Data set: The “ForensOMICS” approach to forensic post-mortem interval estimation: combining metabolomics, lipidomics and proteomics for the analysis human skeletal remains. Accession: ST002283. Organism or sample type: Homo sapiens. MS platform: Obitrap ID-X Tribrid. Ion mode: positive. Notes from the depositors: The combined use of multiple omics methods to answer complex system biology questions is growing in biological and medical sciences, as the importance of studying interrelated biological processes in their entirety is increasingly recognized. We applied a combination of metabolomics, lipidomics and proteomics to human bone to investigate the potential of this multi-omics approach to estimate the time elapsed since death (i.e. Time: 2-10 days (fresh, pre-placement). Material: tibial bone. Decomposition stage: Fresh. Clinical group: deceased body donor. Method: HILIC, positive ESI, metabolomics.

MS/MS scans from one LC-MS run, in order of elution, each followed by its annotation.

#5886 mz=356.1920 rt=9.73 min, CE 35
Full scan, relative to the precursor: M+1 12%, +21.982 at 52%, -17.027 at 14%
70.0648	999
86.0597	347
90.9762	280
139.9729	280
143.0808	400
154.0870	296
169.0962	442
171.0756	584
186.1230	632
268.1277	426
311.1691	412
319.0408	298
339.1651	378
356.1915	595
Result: C15H26N5O5+; most likely C15H25N5O5 as [M+H]+. No structure assigned. Likely class: Carboxylic acids and derivatives. Confidence 0.94.
Annotated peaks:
  356.1915 = C15H26N5O5+ (precursor)
  339.1651 = C15H23N4O5+ (loss of NH3)
  311.1691 = C14H23N4O4+ (loss of CH3NO)
  268.1277 = C12H18N3O4+ (loss of C3H8N2O)
  186.1230 = C8H16N3O2+
  171.0756 = C7H11N2O3+
  169.0962 = C8H13N2O2+
  143.0808 = C6H11N2O2+
  86.0597 = C4H8NO+
  70.0648 = C4H8N+

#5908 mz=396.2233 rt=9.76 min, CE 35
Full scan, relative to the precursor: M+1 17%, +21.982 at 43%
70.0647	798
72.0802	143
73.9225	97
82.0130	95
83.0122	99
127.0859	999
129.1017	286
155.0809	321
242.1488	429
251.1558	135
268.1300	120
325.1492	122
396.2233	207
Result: C18H30N5O5+; most likely C18H29N5O5 as [M+H]+. No structure assigned. Likely class: Carboxylic acids and derivatives. Confidence 0.94.
Candidates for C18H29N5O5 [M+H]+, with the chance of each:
  NCC(=O)N1CCCC1C(=O)N1CC(O)CC1C(=O)NCC(=O)N1CCCC1 (in silico), p=0.15
  not listed, p=0.85
Annotated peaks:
  396.2233 = C18H30N5O5+ (precursor)
  325.1492 = C14H21N4O5+ (loss of C4H9N)
  242.1488 = C11H20N3O3+
  155.0809 = C7H11N2O2+
  129.1017 = C6H13N2O+
  127.0859 = C6H11N2O+
  83.0122 = C4H3O2+
  72.0802 = C4H10N+
  70.0647 = C4H8N+

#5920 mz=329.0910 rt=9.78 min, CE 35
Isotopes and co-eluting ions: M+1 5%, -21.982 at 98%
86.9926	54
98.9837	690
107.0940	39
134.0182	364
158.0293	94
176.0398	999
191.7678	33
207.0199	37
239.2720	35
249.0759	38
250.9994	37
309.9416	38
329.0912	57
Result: No confident match or formula.

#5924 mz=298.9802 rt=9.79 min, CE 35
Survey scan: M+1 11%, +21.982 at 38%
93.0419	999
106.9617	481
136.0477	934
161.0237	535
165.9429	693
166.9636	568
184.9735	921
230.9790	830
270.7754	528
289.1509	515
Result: Not annotated.

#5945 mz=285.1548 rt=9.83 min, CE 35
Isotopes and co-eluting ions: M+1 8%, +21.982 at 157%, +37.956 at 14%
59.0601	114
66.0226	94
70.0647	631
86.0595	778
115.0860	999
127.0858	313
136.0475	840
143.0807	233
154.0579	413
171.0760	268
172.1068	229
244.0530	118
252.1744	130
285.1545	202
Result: C12H21N4O4+; most likely C12H20N4O4 as [M+H]+. No structure assigned. Likely class: Carboxylic acids and derivatives. Confidence 0.95.
Candidates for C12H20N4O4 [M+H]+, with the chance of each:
  NC(=O)C1CCCN1C(=O)CNC(=O)C1CC(O)CN1 (in silico), p=0.21
  not listed, p=0.79
Annotated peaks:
  285.1545 = C12H21N4O4+ (precursor)
  172.1068 = C7H14N3O2+
  171.0760 = C7H11N2O3+
  143.0807 = C6H11N2O2+
  127.0858 = C6H11N2O+
  115.0860 = C5H11N2O+
  86.0595 = C4H8NO+
  70.0647 = C4H8N+
  59.0601 = C2H7N2+

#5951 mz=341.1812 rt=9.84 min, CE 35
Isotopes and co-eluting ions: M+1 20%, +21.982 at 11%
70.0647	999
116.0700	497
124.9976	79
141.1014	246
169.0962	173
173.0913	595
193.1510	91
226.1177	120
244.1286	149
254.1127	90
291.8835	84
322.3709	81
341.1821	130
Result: C15H25N4O5+; most likely C15H24N4O5 as [M+H]+. No structure assigned. Likely class: Polypeptides. Confidence 0.99.
Candidates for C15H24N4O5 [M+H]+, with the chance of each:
  CC(NC(=O)C1CCCN1)C(=O)NCC(=O)N1CCCC1C(=O)O (in silico), p=0.23
  not listed, p=0.77
Annotated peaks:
  341.1821 = C15H25N4O5+ (precursor)
  254.1127 = C11H16N3O4+ (loss of C4H9NO)
  244.1286 = C10H18N3O4+ (loss of C5H7NO)
  226.1177 = C10H16N3O3+
  173.0913 = C7H13N2O3+
  169.0962 = C8H13N2O2+
  141.1014 = C7H13N2O+
  124.9976 = C4HN2O3+
  116.0700 = C5H10NO2+
  70.0647 = C4H8N+

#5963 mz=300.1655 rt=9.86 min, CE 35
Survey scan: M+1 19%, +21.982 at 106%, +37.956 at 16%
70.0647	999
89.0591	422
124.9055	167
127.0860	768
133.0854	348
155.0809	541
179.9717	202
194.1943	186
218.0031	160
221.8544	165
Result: C12H22N5O4+; most likely C12H21N5O4 as [M+H]+. No structure assigned. Likely class: Polypeptides. Confidence 0.96.
Candidates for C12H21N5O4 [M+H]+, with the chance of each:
  CC(NC(=O)C1CCCN1C(=O)CN)C(=O)NCC(N)=O (in silico), p=0.21
  not listed, p=0.79
Annotated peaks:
  155.0809 = C7H11N2O2+
  133.0854 = C6H13O3+
  127.0860 = C6H11N2O+
  89.0591 = C4H9O2+
  70.0647 = C4H8N+

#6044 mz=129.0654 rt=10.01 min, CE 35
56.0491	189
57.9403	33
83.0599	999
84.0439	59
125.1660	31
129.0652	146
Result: Composition C5H9N2O2+; not identified further. Likely class: Carboxylic acids and derivatives. Confidence 1.00.
Candidates, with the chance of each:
  Glutamine, NC(=O)CCC(N)C(=O)O as [M+H-H2O]+, p=0.30
  2-Amino-4-cyanobutanoic acid, N#CCCC(N)C(=O)O as [M+H]+, p=0.17
  5-amino-3,4-dihydro-2H-pyrrole-2-carboxylic acid, NC1=NC(C(=O)O)CC1 as [M+H]+, p=0.06
  not listed, p=0.47
Annotated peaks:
  129.0652 = C5H9N2O2+ (precursor)
  84.0439 = C4H6NO+ (loss of CH3NO)
  83.0599 = C4H7N2+ (loss of CH2O2)
  56.0491 = C3H6N+ (loss of C2H3NO2)
